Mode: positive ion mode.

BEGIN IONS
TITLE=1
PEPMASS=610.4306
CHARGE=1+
610.429 100 precursor
417.372 86 C28H49O2+
151.075 36 C9H11O2+
557.380 28
482.373 13 C24H52NO8+
441.372 6 C30H49O2+
593.401 4
575.482 4
175.074 4
355.065 4
195.038 4
593.473 3
END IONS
Likely formula C34H56O8 ([M+NH4]+, ion C34H60NO8+). Likely class: Prenol lipids. Confidence 0.98. Retention 3.1 min.
Possible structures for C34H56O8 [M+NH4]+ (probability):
  Cc1c(OC2OC(C(=O)O)C(O)C(O)C2O)cc2c(c1C)OC(C)(CCCC(C)CCCC(C)CCCC(C)C)CC2 (in silico), p=19%
  not listed, p=81%

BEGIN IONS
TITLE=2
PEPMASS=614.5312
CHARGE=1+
281.247 100 C18H33O2+
317.269 79 C18H37O4+
299.258 44 C18H35O3+
579.496 29 C36H67O5+ (H2O + NH3 lost)
263.237 28 C18H31O+
597.507 26 C36H69O6+ (NH3 lost)
614.536 20 precursor
245.225 15 C18H29+
561.484 12
193.160 4
END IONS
Likely formula C36H68O6 ([M+NH4]+, ion C36H72NO6+). Confidence 0.91. Retention 3.0 min.

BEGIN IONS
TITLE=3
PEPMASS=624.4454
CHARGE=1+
431.388 100
624.451 47 precursor
165.090 37 C8H14NaO2+
607.417 22 C33H60NaO8+ (NH3 lost)
607.240 5
589.481 5
END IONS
Ion C33H63NNaO8+; neutral C33H63NO8, RDBE 3; structure open. Retention 3.3 min.

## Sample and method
Species: Homo sapiens
Study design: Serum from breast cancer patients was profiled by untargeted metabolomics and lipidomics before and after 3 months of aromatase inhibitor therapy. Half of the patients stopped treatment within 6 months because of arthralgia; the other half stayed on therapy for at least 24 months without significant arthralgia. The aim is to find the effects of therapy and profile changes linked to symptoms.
This injection: time: baseline; material: serum; clinical group: stopped therapy within 6 months due to arthralgia; treatment: before aromatase inhibitor therapy; method: positive mode
Study: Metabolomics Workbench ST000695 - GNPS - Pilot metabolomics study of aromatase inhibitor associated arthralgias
